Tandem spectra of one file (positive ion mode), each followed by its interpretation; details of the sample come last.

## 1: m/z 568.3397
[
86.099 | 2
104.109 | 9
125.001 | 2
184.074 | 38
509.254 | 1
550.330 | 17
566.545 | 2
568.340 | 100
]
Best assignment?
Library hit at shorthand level: LPC 22:6 | C30H50NO7P | [M+H]+. Class: lysophosphatidylcholine. RT 78 s.
Assigned peaks: 125.001: C2H6O4P+; 184.074: C5H15NO4P+; 550.330: C30H49NO6P+ (H2O lost); 568.340: C30H51NO7P+ precursor

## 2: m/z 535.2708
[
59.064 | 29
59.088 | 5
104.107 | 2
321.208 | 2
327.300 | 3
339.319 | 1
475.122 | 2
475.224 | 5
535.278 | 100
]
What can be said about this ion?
Not annotated. RT 108 s.

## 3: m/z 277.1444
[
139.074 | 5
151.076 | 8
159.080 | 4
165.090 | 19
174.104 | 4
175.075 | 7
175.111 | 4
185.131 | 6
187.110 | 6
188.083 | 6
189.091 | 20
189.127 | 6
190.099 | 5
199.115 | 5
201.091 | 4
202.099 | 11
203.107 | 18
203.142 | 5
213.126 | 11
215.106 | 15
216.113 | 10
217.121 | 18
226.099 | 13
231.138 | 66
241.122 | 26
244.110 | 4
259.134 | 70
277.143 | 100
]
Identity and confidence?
Likely formula C16H20O4 ([M+H]+, ion C16H21O4+). Estimated probability 0.83. RT 22 s.
Assigned peaks: 151.076: C9H11O2+; 159.080: C11H11O+; 165.090: C10H13O2+; 175.075: C11H11O2+; 175.111: C12H15O+; 189.091: C12H13O2+ (C4H8O2 lost); 189.127: C13H17O+ (C3H4O3 lost); 201.091: C13H13O2+ (C3H8O2 lost); 202.099: C13H14O2+•; 203.107: C13H15O2+ (C3H6O2 lost); 213.126: C15H17O+ (CH2O2 + H2O lost); 215.106: C14H15O2+ (C2H6O2 lost); 216.113: C14H16O2+•; 217.121: C14H17O2+ (C2H4O2 lost); 226.099: C15H14O2+•; 231.138: C15H19O2+ (CH2O2 lost); 241.122: C16H17O2+ (2 H2O lost); 259.134: C16H19O3+ (H2O lost); 277.143: C16H21O4+ precursor
Candidates, with the chance of each: CC1=C(C)C(=O)C(CCC2(C)CCC(=O)O2)=C(C)C1=O as [M+H]+: 0.21; CC(=CCC1=C(C)C(=O)C(C)=C(C)C1=O)CCC(=O)O as [M+H]+: 0.16; Tocopheronic acid, CC1=C(C)C(=O)C(CCC(C)(O)CCC(=O)O)=C(C)C1=O as [M+H-H2O]+: 0.07; not listed: 0.56

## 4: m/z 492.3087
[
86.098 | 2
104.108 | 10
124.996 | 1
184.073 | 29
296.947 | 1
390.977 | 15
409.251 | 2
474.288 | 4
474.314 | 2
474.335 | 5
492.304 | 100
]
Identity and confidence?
Lipid: LPC 16:2 (C24H46NO7P, [M+H]+). RT 59 s.
Assigned peaks: 104.108: C5H14NO+; 184.073: C5H15NO4P+; 409.251: C23H38O4P+ (CH9NO3 lost); 492.304: C24H47NO7P+ precursor

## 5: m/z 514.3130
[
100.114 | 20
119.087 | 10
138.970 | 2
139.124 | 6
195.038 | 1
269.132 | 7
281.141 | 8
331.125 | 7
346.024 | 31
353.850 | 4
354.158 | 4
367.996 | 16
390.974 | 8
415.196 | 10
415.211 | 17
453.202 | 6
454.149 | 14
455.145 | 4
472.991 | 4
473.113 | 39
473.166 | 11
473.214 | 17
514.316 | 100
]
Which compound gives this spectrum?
No annotation. RT 41 s.

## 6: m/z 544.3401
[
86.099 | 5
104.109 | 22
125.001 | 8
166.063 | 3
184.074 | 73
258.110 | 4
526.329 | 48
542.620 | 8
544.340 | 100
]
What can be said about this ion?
Composition C28H51NO7P+; not identified further. Class: Glycerophospholipids. Estimated probability 1.00. RT 80 s.
Assigned peaks: 125.001: C2H6O4P+; 166.063: C5H13NO3P+; 184.074: C5H15NO4P+; 258.110: C8H21NO6P+; 526.329: C28H49NO6P+ (H2O lost); 544.340: C28H51NO7P+ precursor

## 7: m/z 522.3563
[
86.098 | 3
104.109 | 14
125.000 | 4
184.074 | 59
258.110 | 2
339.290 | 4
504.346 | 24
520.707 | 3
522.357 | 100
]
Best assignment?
[M+H]+ of LPC 18:1, C26H52NO7P (rule-based lipid annotation). RT 106 s.
Assigned peaks: 125.000: C2H6O4P+; 184.074: C5H15NO4P+; 339.290: C21H39O3+; 504.346: C26H51NO6P+ (H2O lost); 522.357: C26H53NO7P+ precursor

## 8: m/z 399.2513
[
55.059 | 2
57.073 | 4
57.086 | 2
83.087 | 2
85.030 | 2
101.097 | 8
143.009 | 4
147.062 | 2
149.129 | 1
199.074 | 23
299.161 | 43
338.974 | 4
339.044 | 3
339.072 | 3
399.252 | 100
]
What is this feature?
[M+H]+ of Tri(butoxyethyl)phosphate (C18H39O7P); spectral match. CCCCOCCOP(=O)(OCCOCCCC)OCCOCCCC. RT 72 s.
Assigned peaks: 199.074: C6H16O5P+; 299.161: C12H28O6P+ from *OP(=O)(OCCOCCCC)OCCOCCCC; 399.252: C18H40O7P+ precursor

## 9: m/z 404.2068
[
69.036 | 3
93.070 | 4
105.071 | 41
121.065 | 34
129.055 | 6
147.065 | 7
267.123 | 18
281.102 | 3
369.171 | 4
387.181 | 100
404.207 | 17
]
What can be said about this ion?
Likely formula C22H26O6 ([M+NH4]+, ion C22H30NO6+). Estimated probability 0.99. RT 33 s.
Assigned peaks: 105.071: C8H9+; 121.065: C8H9O+; 129.055: C6H9O3+; 147.065: C6H11O4+; 267.123: C14H19O5+; 387.181: C22H27O6+ (NH3 lost); 404.207: C22H30NO6+ precursor
Candidates for C22H26O6 [M+NH4]+, with the chance of each: Cc1ccc(C2OC3COC(c4ccc(C)cc4)OC3C(C(O)CO)O2)cc1: 0.47; Cc1cccc(C2OC3COC(c4cccc(C)c4)OC3C(C(O)CO)O2)c1: 0.06; Cc1ccccc1C1OC2COC(c3ccccc3C)OC2C(C(O)CO)O1: 0.05; Cc1ccc(C2OCC(C3OC(c4ccc(C)cc4)OC3C(O)CO)O2)cc1: 0.04; not listed: 0.38

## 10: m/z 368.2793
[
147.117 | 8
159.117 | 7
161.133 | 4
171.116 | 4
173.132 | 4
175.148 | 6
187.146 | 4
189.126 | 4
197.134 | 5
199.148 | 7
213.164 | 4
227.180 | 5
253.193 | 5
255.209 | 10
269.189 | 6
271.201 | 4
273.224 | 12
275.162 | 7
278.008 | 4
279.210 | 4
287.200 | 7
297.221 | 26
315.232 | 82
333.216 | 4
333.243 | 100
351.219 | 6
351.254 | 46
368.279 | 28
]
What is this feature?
Likely formula C21H34O4 ([M+NH4]+, ion C21H38NO4+). Estimated probability 0.96. RT 30 s.
Assigned peaks: 147.117: C11H15+; 159.117: C12H15+; 171.116: C13H15+; 175.148: C13H19+; 197.134: C15H17+; 199.148: C15H19+; 269.189: C19H25O+ (C2H13NO3 lost); 287.200: C19H27O2+ (C2H11NO2 lost); 297.221: C21H29O+ (H9NO3 lost); 315.232: C21H31O2+ (2 H2O + NH3 lost); 333.243: C21H33O3+ (H2O + NH3 lost); 351.254: C21H35O4+ (NH3 lost); 368.279: C21H38NO4+ precursor
Candidates for C21H34O4 [M+NH4]+, with the chance of each: Pregnanetriolone, CC(O)C1(O)CCC2C3CCC4CC(O)CCC4(C)C3C(=O)CC21C: 0.30; Tetrahydrocorticosterone, CC12CC(O)C3C(CCC4CC(O)CCC43C)C1CCC2C(=O)CO: 0.30; not listed: 0.40

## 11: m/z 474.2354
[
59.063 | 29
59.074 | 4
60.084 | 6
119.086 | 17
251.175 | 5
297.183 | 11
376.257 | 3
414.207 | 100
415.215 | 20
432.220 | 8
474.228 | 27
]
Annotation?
No confident match or formula. RT 38 s.

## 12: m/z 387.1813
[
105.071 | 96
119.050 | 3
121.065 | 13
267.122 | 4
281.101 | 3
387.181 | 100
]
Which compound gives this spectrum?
Composition C22H27O6+; not identified further. Estimated probability 0.99. RT 30 s.
Assigned peaks: 105.071: C8H9+; 121.065: C8H9O+; 267.122: C14H19O5+; 387.181: C22H27O6+ precursor

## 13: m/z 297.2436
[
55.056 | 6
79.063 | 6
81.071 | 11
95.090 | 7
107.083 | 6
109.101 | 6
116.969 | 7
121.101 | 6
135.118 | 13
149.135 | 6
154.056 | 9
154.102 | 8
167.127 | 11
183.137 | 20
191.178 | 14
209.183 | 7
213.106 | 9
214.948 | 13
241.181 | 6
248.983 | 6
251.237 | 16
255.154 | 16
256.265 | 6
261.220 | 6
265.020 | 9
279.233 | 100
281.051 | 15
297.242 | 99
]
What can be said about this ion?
Composition C18H33O3+; not identified further. Estimated probability 1.00. RT 56 s.
Assigned peaks: 81.071: C6H9+; 109.101: C8H13+; 121.101: C9H13+; 135.118: C10H15+; 183.137: C11H19O2+; 241.181: C14H25O3+ (C4H8 lost); 251.237: C17H31O+ (CH2O2 lost); 279.233: C18H31O2+ (H2O lost); 297.242: C18H33O3+ precursor

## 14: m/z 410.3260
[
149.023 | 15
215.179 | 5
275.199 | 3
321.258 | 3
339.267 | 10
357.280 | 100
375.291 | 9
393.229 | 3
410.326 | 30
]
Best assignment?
ChenoDeoxyCholic acid, CC(CCC(=O)O)C1CCC2C3C(O)CC4CC(O)CCC4(C)C3CCC12C or a close isomer (C24H40O4, [M+NH4]+). Class: Steroids and steroid derivatives. Estimated probability 0.92. RT 40 s.
Assigned peaks: 149.023: C8H5O3+; 215.179: C16H23+; 339.267: C24H35O+ (H9NO3 lost); 357.280: C24H37O2+ (2 H2O + NH3 lost); 375.291: C24H39O3+ (H2O + NH3 lost); 410.326: C24H44NO4+ precursor
Candidates for C24H40O4 [M+NH4]+, with the chance of each: Deoxycholic acid, CC(CCC(=O)O)C1CCC2C3CCC4CC(O)CCC4(C)C3CC(O)C12C: 0.30; ChenoDeoxyCholic acid, CC(CCC(=O)O)C1CCC2C3C(O)CC4CC(O)CCC4(C)C3CCC12C: 0.11; Hyodeoxycholic acid, CC(CCC(=O)O)C1CCC2C3CC(O)C4CC(O)CCC4(C)C3CCC12C: 0.09; 11beta,12beta-Dihydroxy-5beta-cholan-24-oic Acid, CC(CCC(=O)O)C1CCC2C3CCC4CCCCC4(C)C3C(O)C(O)C12C: 0.05; CC(CCC(=O)O)C1CCC2C3CCC4CC(O)CCC4(C)C3C(O)CC12C: 0.05; not listed: 0.40

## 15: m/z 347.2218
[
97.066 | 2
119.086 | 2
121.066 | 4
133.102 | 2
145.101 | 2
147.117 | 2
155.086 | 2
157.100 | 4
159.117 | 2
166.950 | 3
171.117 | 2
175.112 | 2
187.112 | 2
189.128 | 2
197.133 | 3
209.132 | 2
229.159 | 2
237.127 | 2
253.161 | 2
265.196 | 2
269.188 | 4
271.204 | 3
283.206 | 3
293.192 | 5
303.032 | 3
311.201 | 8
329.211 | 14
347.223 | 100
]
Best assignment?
Composition C21H31O4+; not identified further. Estimated probability 1.00. RT 27 s.
Assigned peaks: 97.066: C6H9O+; 119.086: C9H11+; 133.102: C10H13+; 145.101: C11H13+; 147.117: C11H15+; 155.086: C12H11+; 159.117: C12H15+; 171.117: C13H15+; 175.112: C12H15O+; 187.112: C13H15O+; 189.128: C13H17O+; 197.133: C15H17+; 229.159: C16H21O+; 265.196: C20H25+ (CH6O4 lost); 271.204: C19H27O+ (C2H4O3 lost); 283.206: C20H27O+ (CH2O2 + H2O lost); 293.192: C21H25O+ (3 H2O lost); 311.201: C21H27O2+ (2 H2O lost); 329.211: C21H29O3+ (H2O lost); 347.223: C21H31O4+ precursor
Candidates for C21H30O4 [M+H]+, with the chance of each: 21-Deoxycortisol, CC(=O)C1(O)CCC2C3CCC4=CC(=O)CCC4(C)C3C(O)CC21C: 0.12; Corticosterone, CC12CCC(=O)C=C1CCC1C2C(O)CC2(C)C(C(=O)CO)CCC12: 0.12; not listed: 0.76

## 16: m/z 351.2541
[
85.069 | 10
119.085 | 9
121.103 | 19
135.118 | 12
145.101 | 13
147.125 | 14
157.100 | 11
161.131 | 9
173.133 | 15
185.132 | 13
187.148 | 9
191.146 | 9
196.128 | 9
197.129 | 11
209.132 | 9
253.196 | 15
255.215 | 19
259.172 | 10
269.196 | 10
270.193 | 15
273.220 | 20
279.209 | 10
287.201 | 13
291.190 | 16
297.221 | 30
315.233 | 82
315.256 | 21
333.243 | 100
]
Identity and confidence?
Composition C21H35O4+; not identified further. Class: Steroids and steroid derivatives. Estimated probability 1.00. RT 32 s.
Assigned peaks: 135.118: C10H15+; 145.101: C11H13+; 173.133: C13H17+; 185.132: C14H17+; 187.148: C14H19+; 253.196: C19H25+ (C2H10O4 lost); 273.220: C19H29O+ (C2H6O3 lost); 279.209: C21H27+ (H8O4 lost); 287.201: C19H27O2+ (C2H8O2 lost); 297.221: C21H29O+ (3 H2O lost); 315.233: C21H31O2+ (2 H2O lost); 333.243: C21H33O3+ (H2O lost)

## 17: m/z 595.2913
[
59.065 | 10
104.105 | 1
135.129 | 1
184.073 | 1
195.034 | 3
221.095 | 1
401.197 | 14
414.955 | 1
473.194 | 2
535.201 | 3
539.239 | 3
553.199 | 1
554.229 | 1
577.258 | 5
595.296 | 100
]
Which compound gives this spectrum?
No annotation. RT 64 s.

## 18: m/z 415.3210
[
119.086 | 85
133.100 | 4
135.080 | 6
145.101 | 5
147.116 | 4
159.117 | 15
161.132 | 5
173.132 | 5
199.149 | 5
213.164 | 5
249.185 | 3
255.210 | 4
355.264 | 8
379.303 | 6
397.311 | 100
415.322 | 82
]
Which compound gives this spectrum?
Composition C27H43O3+; not identified further. Class: Steroids and steroid derivatives. Estimated probability 1.00. RT 45 s.
Assigned peaks: 119.086: C9H11+; 135.080: C9H11O+; 145.101: C11H13+; 147.116: C11H15+; 159.117: C12H15+; 161.132: C12H17+; 173.132: C13H17+; 199.149: C15H19+; 213.164: C16H21+; 355.264: C24H35O2+ (C3H8O lost); 397.311: C27H41O2+ (H2O lost); 415.322: C27H43O3+ precursor

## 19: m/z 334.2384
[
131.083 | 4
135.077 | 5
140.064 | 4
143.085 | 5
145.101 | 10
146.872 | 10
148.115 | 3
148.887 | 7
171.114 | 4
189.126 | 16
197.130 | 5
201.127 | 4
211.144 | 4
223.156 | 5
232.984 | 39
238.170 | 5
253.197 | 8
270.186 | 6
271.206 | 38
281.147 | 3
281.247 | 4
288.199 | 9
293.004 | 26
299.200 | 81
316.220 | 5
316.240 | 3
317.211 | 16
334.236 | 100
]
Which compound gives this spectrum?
Likely formula C20H28O3 ([M+NH4]+, ion C20H32NO3+). Estimated probability 0.94. RT 35 s.
Assigned peaks: 143.085: C11H11+; 145.101: C11H13+; 201.127: C14H17O+; 253.197: C19H25+ (CH7NO3 lost); 270.186: C18H24NO+ (C2H8O2 lost); 271.206: C19H27O+ (CH5NO2 lost); 299.200: C20H27O2+ (H2O + NH3 lost); 317.211: C20H29O3+ (NH3 lost); 334.236: C20H32NO3+ precursor
Candidates for C20H28O3 [M+NH4]+, with the chance of each: CC(C)(O)c1ccc2c(c1)CCC1C(C)(C(=O)O)CCCC21C: 0.11; CC(C)c1ccc2c(c1)C(O)CC1C(C)(C(=O)O)CCCC21C: 0.03; not listed: 0.86

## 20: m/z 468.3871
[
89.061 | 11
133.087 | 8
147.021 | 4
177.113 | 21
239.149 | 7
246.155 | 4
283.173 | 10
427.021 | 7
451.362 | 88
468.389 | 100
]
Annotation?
Likely formula C24H50O7 ([M+NH4]+, ion C24H54NO7+). Class: Organooxygen compounds. Estimated probability 0.92. RT 110 s.
Assigned peaks: 239.149: C10H23O6+; 451.362: C24H51O7+ (NH3 lost); 468.389: C24H54NO7+ precursor
Candidates for C24H50O7 [M+NH4]+, with the chance of each: Hexaethylene glycol monododecyl ether, CCCCCCCCCCCCOCCOCCOCCOCCOCCOCCO: 0.45; CCCCCCCCCCC(C)OCCOCCOCCOCCOCCOCCO (in silico): 0.04; CCCCCCCC(CCCC)OCCOCCOCCOCCOCCOCCO: 0.03; not listed: 0.48

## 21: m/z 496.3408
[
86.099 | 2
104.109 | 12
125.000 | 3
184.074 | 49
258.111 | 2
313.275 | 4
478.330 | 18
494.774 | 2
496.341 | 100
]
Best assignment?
[M+H]+ of LPC 16:0, C24H50NO7P (rule-based lipid annotation). RT 106 s.
Assigned peaks: 125.000: C2H6O4P+; 184.074: C5H15NO4P+; 313.275: C19H37O3+; 478.330: C24H49NO6P+ (H2O lost); 496.341: C24H51NO7P+ precursor

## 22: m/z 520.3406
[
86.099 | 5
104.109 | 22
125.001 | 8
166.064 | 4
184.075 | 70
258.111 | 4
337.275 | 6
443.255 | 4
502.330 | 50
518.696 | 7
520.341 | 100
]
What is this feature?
Composition C26H51NO7P+; not identified further. Estimated probability 1.00. RT 83 s.
Assigned peaks: 166.064: C5H13NO3P+; 184.075: C5H15NO4P+; 258.111: C8H21NO6P+; 337.275: C21H37O3+; 443.255: C23H40O6P+ (C3H11NO lost); 502.330: C26H49NO6P+ (H2O lost); 520.341: C26H51NO7P+ precursor

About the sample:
Species named by the depositors: Homo sapiens/Rattus norvegicus
Study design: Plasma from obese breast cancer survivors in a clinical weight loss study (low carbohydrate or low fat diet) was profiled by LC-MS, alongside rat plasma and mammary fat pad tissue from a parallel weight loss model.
Method: QTOF positive mode
Study: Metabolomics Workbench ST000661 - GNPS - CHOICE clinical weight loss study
